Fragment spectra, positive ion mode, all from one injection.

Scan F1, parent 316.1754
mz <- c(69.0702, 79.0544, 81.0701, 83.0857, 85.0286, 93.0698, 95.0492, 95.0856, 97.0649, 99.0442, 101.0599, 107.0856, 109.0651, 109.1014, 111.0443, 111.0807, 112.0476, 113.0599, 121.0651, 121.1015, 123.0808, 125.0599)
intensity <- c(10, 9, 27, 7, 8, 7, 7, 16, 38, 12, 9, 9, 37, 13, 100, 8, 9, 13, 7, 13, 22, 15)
assignment <- c("C5H9+", "C6H7+", "C6H9+", "C6H11+", "C4H5O2+", "C7H9+", "C6H7O+", "C7H11+", "C6H9O+", "C5H7O2+", "C5H9O2+", "C8H11+", "C7H9O+", "C8H13+", "C6H7O2+", "C7H11O+", NA, "C6H9O2+", "C8H9O+", "C9H13+", "C8H11O+", "C7H9O2+")
Result: Composition C15H26NO6+; not identified further. Estimated probability 1.00. It comes off at 316 s.

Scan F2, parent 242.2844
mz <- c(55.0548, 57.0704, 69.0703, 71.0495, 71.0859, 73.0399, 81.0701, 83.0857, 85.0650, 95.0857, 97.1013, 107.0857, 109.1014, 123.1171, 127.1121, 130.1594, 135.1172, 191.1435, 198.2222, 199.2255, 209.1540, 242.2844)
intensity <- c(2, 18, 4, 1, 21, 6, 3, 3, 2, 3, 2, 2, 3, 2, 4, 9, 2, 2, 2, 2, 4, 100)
assignment <- c("C4H7+", "C4H9+", "C5H9+", NA, "C5H11+", NA, NA, "C6H11+", NA, NA, "C7H13+", NA, NA, NA, NA, "C8H20N+", NA, NA, "C13H28N+ loss of C3H8", NA, NA, "C16H36N+ (precursor)")
Result: Composition C16H36N+; not identified further. Likely class: Organonitrogen compounds. Estimated probability 1.00. It comes off at 316 s.

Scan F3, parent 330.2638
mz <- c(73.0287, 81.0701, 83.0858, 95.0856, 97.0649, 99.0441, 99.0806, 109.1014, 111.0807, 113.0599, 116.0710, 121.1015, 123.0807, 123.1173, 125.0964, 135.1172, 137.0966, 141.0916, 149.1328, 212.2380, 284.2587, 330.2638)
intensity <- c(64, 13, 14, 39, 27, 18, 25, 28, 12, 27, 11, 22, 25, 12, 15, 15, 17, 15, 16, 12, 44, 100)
assignment <- c("C3H5O2+", "C6H9+", "C6H11+", "C7H11+", "C6H9O+", "C5H7O2+", "C6H11O+", "C8H13+", "C7H11O+", "C6H9O2+", "C5H10NO2+", "C9H13+", "C8H11O+", "C9H15+", "C8H13O+", "C10H15+", "C9H13O+", "C8H13O2+", "C11H17+", "C14H30N+", "C17H34NO2+ loss of CH2O2", "C18H36NO4+ (precursor)")
Result: Composition C18H36NO4+; not identified further. Estimated probability 1.00. It comes off at 317 s.

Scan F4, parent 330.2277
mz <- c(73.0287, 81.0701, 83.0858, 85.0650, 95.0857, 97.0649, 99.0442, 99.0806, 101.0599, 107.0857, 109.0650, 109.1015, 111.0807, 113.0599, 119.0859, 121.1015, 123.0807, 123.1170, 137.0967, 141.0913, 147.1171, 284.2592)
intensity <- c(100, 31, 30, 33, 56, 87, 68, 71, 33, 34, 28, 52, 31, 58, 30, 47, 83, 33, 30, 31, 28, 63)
assignment <- c("C3H5O2+", "C6H9+", "C6H11+", "C5H9O+", "C7H11+", "C6H9O+", "C5H7O2+", "C6H11O+", "C5H9O2+", "C8H11+", "C7H9O+", "C8H13+", "C7H11O+", "C6H9O2+", "C9H11+", "C9H13+", "C8H11O+", "C9H15+", "C9H13O+", "C8H13O2+", "C11H15+", NA)
Result: Composition C17H32NO5+; not identified further. Estimated probability 0.99. It comes off at 318 s.

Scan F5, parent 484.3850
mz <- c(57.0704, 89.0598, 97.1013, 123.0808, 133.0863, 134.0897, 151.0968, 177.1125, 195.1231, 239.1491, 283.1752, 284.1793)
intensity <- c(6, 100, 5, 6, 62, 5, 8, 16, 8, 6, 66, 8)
assignment <- c("C4H9+", "C4H9O2+", "C7H13+", "C8H11O+", "C6H13O3+", NA, "C6H15O4+", "C8H17O4+", "C8H19O5+", "C10H23O6+", "C12H27O7+", NA)
Result: Likely formula C24H50O8 ([M+NH4]+, ion C24H54NO8+). Estimated probability 0.95. It comes off at 320 s.
Chance of each structure for C24H50O8 [M+NH4]+: 0.26 OCCCCCCCCCCCCOCCOCCOCCOCCOCCOCCO; 0.06 CCCCCCCCCCC(O)COCCOCCOCCOCCOCCOCCO; 0.68 none of these

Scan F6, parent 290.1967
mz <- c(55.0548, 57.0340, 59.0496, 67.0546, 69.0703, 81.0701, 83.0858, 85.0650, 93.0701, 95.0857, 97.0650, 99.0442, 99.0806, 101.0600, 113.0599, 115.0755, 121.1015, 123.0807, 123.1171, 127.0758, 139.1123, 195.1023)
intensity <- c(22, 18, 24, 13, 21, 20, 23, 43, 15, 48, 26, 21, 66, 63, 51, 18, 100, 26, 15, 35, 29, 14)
assignment <- c("C4H7+", "C3H5O+", "C3H7O+", "C5H7+", "C5H9+", "C6H9+", "C6H11+", "C5H9O+", "C7H9+", "C7H11+", "C6H9O+", "C5H7O2+", "C6H11O+", "C5H9O2+", "C6H9O2+", "C6H11O2+", "C9H13+", "C8H11O+", "C9H15+", "C7H11O2+", "C9H15O+", "C11H15O3+ loss of C3H13NO2")
Result: Composition C14H28NO5+; not identified further. Estimated probability 1.00. It comes off at 323 s.

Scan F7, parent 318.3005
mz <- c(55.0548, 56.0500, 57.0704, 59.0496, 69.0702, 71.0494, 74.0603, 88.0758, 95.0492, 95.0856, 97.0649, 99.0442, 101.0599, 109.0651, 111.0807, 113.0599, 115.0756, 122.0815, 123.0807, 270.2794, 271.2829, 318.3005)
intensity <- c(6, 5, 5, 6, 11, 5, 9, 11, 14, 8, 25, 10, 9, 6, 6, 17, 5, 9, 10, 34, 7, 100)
assignment <- c("C4H7+", "C3H6N+", "C4H9+", "C3H7O+", "C5H9+", "C4H7O+", "C3H8NO+", "C4H10NO+", "C6H7O+", "C7H11+", "C6H9O+", "C5H7O2+", "C5H9O2+", "C7H9O+", "C7H11O+", "C6H9O2+", "C6H11O2+", "C4H12NO3+", "C8H11O+", "C17H36NO+ loss of CH4O2", NA, "C18H40NO3+ (precursor)")
Result: Tentative composition C18H40NO3+. Estimated probability 0.77. It comes off at 325 s.

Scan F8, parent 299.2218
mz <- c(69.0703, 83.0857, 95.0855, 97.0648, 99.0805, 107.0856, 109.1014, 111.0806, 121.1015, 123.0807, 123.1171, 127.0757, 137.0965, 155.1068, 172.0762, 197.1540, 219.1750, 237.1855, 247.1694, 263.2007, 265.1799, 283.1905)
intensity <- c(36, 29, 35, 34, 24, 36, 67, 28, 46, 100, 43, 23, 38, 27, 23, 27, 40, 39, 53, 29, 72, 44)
assignment <- c("C5H9+", "C6H11+", "C7H11+", "C6H9O+", "C6H11O+", "C8H11+", "C8H13+", "C7H11O+", "C9H13+", "C8H11O+", "C9H15+", "C7H11O2+", "C9H13O+", "C9H15O2+", NA, "C12H21O2+", "C15H23O+ loss of C2H8O3", "C15H25O2+ loss of C2H6O2", "C16H23O2+ loss of CH8O2", "C17H27O2+ loss of 2 H2O", "C16H25O3+ loss of CH6O", "C16H27O4+ loss of CH4")
Result: Likely formula C17H30O4 ([M+H]+, ion C17H31O4+). Estimated probability 0.78. It comes off at 326 s.

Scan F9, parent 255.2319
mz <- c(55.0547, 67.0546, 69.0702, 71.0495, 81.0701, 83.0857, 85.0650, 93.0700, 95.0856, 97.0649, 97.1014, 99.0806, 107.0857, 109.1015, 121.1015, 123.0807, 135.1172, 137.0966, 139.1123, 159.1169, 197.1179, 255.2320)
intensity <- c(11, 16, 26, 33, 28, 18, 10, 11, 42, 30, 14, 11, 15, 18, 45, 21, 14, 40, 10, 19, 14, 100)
assignment <- c("C4H7+", "C5H7+", "C5H9+", "C4H7O+", "C6H9+", "C6H11+", "C5H9O+", "C7H9+", "C7H11+", "C6H9O+", "C7H13+", "C6H11O+", "C8H11+", "C8H13+", "C9H13+", "C8H11O+", "C10H15+", "C9H13O+", "C9H15O+", NA, NA, "C16H31O2+ (precursor)")
Result: Composition C16H31O2+; not identified further. Estimated probability 1.00. It comes off at 327 s.

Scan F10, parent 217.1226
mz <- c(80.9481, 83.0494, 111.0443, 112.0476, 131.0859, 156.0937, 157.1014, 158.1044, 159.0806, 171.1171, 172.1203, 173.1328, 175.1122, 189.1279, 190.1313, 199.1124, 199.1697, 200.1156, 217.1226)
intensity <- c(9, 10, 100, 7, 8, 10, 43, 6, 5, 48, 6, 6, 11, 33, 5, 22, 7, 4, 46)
assignment <- c(NA, "C5H7O+", "C6H7O2+", NA, "C10H11+ loss of C4H6O2", NA, "C12H13+ loss of C2H4O2", NA, "C11H11O+ loss of C3H6O", "C13H15+ loss of CH2O2", NA, "C13H17+ loss of CO2", "C12H15O+ loss of C2H2O", "C13H17O+ loss of CO", NA, "C14H15O+ loss of H2O", NA, NA, "C14H17O2+ (precursor)")
Result: Composition C14H17O2+; not identified further. Estimated probability 1.00. It comes off at 327 s.

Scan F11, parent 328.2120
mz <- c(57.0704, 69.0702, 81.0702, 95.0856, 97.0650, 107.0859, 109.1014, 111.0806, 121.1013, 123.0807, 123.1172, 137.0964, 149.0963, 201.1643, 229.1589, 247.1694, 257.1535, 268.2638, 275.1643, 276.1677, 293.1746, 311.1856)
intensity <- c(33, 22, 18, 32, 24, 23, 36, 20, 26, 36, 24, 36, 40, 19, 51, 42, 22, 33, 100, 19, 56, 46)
assignment <- c("C4H9+", "C5H9+", "C6H9+", "C7H11+", "C6H9O+", "C8H11+", "C8H13+", "C7H11O+", "C9H13+", "C8H11O+", "C9H15+", "C9H13O+", "C10H13O+", "C15H21+", "C16H21O+ loss of CH9NO4", "C16H23O2+ loss of CH7NO3", "C17H21O2+ loss of H9NO3", NA, "C17H23O3+ loss of 2 H2O + NH3", NA, "C17H25O4+ loss of H2O + NH3", "C17H27O5+ loss of NH3")
Result: Likely formula C17H26O5 ([M+NH4]+, ion C17H30NO5+). Estimated probability 0.97. It comes off at 329 s.

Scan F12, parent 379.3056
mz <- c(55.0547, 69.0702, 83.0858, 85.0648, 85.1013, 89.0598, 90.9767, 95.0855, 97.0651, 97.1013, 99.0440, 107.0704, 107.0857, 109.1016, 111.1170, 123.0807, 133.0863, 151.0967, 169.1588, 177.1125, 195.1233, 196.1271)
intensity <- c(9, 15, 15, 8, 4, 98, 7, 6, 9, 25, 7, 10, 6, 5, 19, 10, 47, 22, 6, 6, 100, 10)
assignment <- c("C4H7+", "C5H9+", "C6H11+", "C5H9O+", "C6H13+", "C4H9O2+", NA, "C7H11+", "C6H9O+", "C7H13+", "C5H7O2+", "C4H11O3+", "C8H11+", "C8H13+", "C8H15+", "C8H11O+", "C6H13O3+", "C6H15O4+", "C11H21O+", "C8H17O4+", "C8H19O5+", NA)
Result: Likely formula C20H42O6 ([M+H]+, ion C20H43O6+). Estimated probability 0.99. It comes off at 330 s.
Chance of each structure for C20H42O6 [M+H]+: 0.24 OCCCCCCCCCCCCOCCOCCOCCOCCO; 0.76 none of these

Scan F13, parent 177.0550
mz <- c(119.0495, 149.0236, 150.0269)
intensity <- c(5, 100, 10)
assignment <- c("C8H7O+ loss of C2H2O2", "C8H5O3+ loss of C2H4", NA)
Result: Composition C10H9O3+; not identified further. May be an in-source fragment. Estimated probability 0.96. It comes off at 331 s.

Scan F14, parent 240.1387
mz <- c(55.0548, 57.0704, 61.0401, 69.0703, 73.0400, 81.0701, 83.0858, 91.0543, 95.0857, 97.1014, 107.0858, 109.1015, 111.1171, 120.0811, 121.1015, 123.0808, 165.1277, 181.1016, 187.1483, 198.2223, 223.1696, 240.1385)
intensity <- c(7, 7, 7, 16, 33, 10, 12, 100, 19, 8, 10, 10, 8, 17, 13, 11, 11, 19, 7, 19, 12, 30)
assignment <- c("C4H7+", "C4H9+", NA, "C5H9+", NA, "C6H9+", "C6H11+", "C7H7+", "C7H11+", "C7H13+", "C8H11+", "C8H13+", NA, "C8H10N+", "C9H13+", "C8H11O+", NA, "C14H13+ loss of C2H5NO", NA, NA, NA, "C16H18NO+ (precursor)")
Result: Likely formula C16H17NO ([M+H]+, ion C16H18NO+). Estimated probability 0.95. It comes off at 333 s.
Chance of each structure for C16H17NO [M+H]+: 0.46 N,N-dibenzylacetamide, CC(=O)N(Cc1ccccc1)Cc1ccccc1; 0.54 none of these

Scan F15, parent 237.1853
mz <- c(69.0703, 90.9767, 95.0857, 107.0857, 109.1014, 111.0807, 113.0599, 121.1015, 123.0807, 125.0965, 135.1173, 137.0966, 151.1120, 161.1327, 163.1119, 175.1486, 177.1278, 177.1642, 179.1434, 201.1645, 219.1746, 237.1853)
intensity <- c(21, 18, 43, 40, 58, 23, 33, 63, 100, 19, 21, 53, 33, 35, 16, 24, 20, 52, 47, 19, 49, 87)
assignment <- c("C5H9+", NA, "C7H11+", "C8H11+", "C8H13+", "C7H11O+", "C6H9O2+", "C9H13+", "C8H11O+", "C8H13O+", "C10H15+", "C9H13O+", "C10H15O+ loss of C5H10O", "C12H17+ loss of C3H8O2", "C11H15O+ loss of C4H10O", "C13H19+ loss of C2H6O2", "C12H17O+ loss of C3H8O", "C13H21+ loss of C2H4O2", "C12H19O+ loss of C3H6O", "C15H21+ loss of 2 H2O", "C15H23O+ loss of H2O", "C15H25O2+ (precursor)")
Result: Composition C15H25O2+; not identified further. Estimated probability 1.00. It comes off at 338 s.

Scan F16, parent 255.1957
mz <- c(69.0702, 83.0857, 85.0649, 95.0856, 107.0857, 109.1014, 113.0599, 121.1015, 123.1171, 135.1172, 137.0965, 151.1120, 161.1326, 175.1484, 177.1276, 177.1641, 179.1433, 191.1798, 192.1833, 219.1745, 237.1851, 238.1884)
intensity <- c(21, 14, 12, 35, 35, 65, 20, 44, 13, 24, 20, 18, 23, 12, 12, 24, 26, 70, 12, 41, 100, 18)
assignment <- c("C5H9+", "C6H11+", "C5H9O+", "C7H11+", "C8H11+", "C8H13+", "C6H9O2+", "C9H13+", "C9H15+", "C10H15+", "C9H13O+", "C10H15O+", "C12H17+ loss of C3H10O3", "C13H19+ loss of C2H8O3", "C12H17O+ loss of C3H10O2", "C13H21+ loss of C2H6O3", "C12H19O+ loss of C3H8O2", "C14H23+ loss of CH2O2 + H2O", NA, "C15H23O+ loss of 2 H2O", "C15H25O2+ loss of H2O", NA)
Result: Composition C15H27O3+; not identified further. Estimated probability 1.00. It comes off at 339 s.

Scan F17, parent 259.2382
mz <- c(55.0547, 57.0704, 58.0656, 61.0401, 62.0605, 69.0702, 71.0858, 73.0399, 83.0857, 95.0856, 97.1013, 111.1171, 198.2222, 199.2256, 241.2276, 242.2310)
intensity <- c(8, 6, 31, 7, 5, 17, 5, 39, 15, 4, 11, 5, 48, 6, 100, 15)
assignment <- c("C4H7+", "C4H9+", "C3H8N+", NA, "C2H8NO+", "C5H9+", "C5H11+", "C2H5N2O+", "C6H11+", "C7H11+", "C7H13+", "C8H15+", "C13H28N+ loss of CH3NO2", NA, "C14H29N2O+ loss of H2O", NA)
Result: Likely formula C14H30N2O2 ([M+H]+, ion C14H31N2O2+). Estimated probability 0.98. It comes off at 340 s.

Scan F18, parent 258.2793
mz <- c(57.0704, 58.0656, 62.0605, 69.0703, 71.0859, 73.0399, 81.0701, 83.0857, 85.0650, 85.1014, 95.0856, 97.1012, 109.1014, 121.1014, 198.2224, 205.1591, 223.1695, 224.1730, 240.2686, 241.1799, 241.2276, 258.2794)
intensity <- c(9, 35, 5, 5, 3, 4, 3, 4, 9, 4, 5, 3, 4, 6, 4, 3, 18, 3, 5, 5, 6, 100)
assignment <- c("C4H9+", "C3H8N+", "C2H8NO+", "C5H9+", "C5H11+", NA, "C6H9+", "C6H11+", "C5H9O+", "C6H13+", "C7H11+", "C7H13+", "C8H13+", NA, "C13H28N+ loss of C3H8O", NA, NA, NA, "C16H34N+ loss of H2O", NA, NA, "C16H36NO+ (precursor)")
Result: Composition C16H36NO+; not identified further. Estimated probability 0.90. It comes off at 342 s.

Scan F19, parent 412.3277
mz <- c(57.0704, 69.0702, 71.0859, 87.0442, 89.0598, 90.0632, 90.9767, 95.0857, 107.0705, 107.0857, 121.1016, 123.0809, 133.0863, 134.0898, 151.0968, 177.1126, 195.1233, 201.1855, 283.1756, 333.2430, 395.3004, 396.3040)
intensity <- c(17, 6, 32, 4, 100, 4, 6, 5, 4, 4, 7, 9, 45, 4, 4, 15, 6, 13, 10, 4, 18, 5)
assignment <- c("C4H9+", "C5H9+", "C5H11+", "C4H7O2+", "C4H9O2+", NA, NA, "C7H11+", "C4H11O3+", "C8H11+", "C9H13+", "C8H11O+", "C6H13O3+", NA, "C6H15O4+", "C8H17O4+", "C8H19O5+", "C12H25O2+", "C12H27O7+", NA, "C20H43O7+ loss of NH3", NA)
Result: Likely formula C20H42O7 ([M+NH4]+, ion C20H46NO7+). Likely class: Organooxygen compounds. Estimated probability 0.96. It comes off at 343 s.
Chance of each structure for C20H42O7 [M+NH4]+: 0.38 CCCCCCCCOCCOCCOCCOCCOCCOCCO; 0.04 CCCCC(CC)COCCOCCOCCOCCOCCOCCO; 0.58 none of these

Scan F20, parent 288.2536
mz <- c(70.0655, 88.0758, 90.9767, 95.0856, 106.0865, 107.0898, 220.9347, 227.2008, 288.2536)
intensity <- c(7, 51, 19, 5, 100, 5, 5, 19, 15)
assignment <- c("C4H8N+", "C4H10NO+", NA, "C7H11+", "C4H12NO2+", NA, NA, "C14H27O2+ loss of C2H7NO", "C16H34NO3+ (precursor)")
Result: [M+H]+ of Lauryl diethanolamide (C16H33NO3); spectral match. CCCCCCCCCCCC(=O)N(CCO)CCO Chain, branch and double-bond positions are not determined. Compound class: Lipids and lipid-like molecules / Fatty Acyls. It comes off at 345 s.

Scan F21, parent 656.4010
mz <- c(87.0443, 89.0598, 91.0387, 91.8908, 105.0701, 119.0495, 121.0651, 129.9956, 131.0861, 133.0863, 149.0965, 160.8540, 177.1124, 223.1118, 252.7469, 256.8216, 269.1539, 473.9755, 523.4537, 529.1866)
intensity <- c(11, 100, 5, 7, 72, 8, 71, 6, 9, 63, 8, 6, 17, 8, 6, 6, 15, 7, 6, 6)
assignment <- c("C4H7O2+", "C4H9O2+", "C3H7O3+", NA, "C8H9+", "C8H7O+", "C8H9O+", NA, "C10H11+", "C6H13O3+", "C10H13O+", NA, "C8H17O4+", "C16H15O+", NA, NA, "C18H21O2+", NA, NA, NA)
Result: Likely formula C34H54O11 ([M+NH4]+, ion C34H58NO11+). Estimated probability 0.94. It comes off at 345 s.
Chance of each structure for C34H54O11 [M+NH4]+: 0.08 CC(c1ccccc1)c1ccc(OCCOCCOCCOCCOCCOCCOCCOCCOCCOCCO)cc1 (in silico); 0.03 CC(c1ccccc1)c1ccccc1OCCOCCOCCOCCOCCOCCOCCOCCOCCOCCO (in silico); 0.89 none of these

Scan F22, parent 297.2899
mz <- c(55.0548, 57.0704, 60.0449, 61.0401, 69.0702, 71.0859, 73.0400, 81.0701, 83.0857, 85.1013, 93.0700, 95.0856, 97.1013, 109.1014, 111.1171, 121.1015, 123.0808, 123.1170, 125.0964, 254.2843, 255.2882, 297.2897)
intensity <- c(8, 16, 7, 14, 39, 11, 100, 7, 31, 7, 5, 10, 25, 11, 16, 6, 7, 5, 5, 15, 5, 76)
assignment <- c("C4H7+", "C4H9+", "C2H6NO+", NA, "C5H9+", "C5H11+", "C2H5N2O+", "C6H9+", "C6H11+", "C6H13+", "C7H9+", "C7H11+", "C7H13+", "C8H13+", "C8H15+", "C9H13+", "C8H11O+", "C9H15+", "C8H13O+", "C17H36N+ loss of HNCO", NA, "C18H37N2O+ (precursor)")
Result: Likely formula C18H36N2O ([M+H]+, ion C18H37N2O+). Estimated probability 0.74. It comes off at 346 s.
Chance of each structure for C18H36N2O [M+H]+: 0.58 [(Z)-heptadec-8-enyl]urea, CCCCCCCCC=CCCCCCCCNC(N)=O; 0.42 none of these

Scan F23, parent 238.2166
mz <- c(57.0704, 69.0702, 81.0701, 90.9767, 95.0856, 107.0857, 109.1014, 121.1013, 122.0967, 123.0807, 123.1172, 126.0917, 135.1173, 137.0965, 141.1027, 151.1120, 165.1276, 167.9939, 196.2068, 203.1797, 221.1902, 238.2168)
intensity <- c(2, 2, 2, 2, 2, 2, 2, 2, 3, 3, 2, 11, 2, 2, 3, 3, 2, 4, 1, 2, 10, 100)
assignment <- c("C4H9+", "C5H9+", "C6H9+", NA, "C7H11+", "C8H11+", "C8H13+", "C9H13+", "C8H12N+", "C8H11O+", "C9H15+", "C7H12NO+", "C10H15+", "C9H13O+", NA, "C10H15O+ loss of C5H13N", "C11H17O+ loss of C4H11N", NA, "C13H26N+ loss of C2H2O", "C15H23+ loss of H2O + NH3", "C15H25O+ loss of NH3", "C15H28NO+ (precursor)")
Result: Composition C15H28NO+; not identified further. Estimated probability 0.98. It comes off at 346 s.

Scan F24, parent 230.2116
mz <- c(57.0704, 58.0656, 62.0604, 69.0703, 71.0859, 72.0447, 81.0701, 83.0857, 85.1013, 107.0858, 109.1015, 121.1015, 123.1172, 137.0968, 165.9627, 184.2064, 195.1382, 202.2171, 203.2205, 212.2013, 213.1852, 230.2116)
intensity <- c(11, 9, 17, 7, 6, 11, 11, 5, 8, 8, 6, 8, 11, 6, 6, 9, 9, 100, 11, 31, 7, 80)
assignment <- c("C4H9+", "C3H8N+", "C2H8NO+", "C5H9+", "C5H11+", "C3H6NO+", "C6H9+", "C6H11+", "C6H13+", "C8H11+", "C8H13+", "C9H13+", "C9H15+", NA, NA, "C12H26N+ loss of CH2O2", NA, "C12H28NO+ loss of CO", NA, "C13H26NO+ loss of H2O", "C13H25O2+ loss of NH3", "C13H28NO2+ (precursor)")
Result: Likely formula C13H27NO2 ([M+H]+, ion C13H28NO2+). Estimated probability 0.84. It comes off at 346 s.

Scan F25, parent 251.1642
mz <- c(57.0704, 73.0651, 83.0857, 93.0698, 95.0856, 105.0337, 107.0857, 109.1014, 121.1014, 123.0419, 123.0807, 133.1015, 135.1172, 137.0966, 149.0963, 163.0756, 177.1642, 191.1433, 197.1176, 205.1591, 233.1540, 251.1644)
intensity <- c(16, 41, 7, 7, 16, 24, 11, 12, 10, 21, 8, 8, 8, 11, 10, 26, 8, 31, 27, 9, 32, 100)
assignment <- c("C4H9+", "C4H9O+", "C6H11+", "C7H9+", "C7H11+", "C7H5O+", "C8H11+", "C8H13+", "C9H13+", NA, "C8H11O+", "C10H13+", "C10H15+", "C9H13O+", "C10H13O+", "C10H11O2+ loss of C5H12O", "C13H21+ loss of C2H2O3", "C13H19O+ loss of C2H4O2", "C11H17O3+ loss of C4H6", "C14H21O+ loss of CH2O2", "C15H21O2+ loss of H2O", "C15H23O3+ (precursor)")
Result: Composition C15H23O3+; not identified further. Estimated probability 0.99. It comes off at 346 s.

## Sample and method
Instrument: Q Exactive
This injection: run type: blank
Project: Nicotine Feeding Response Metabolomics
Repository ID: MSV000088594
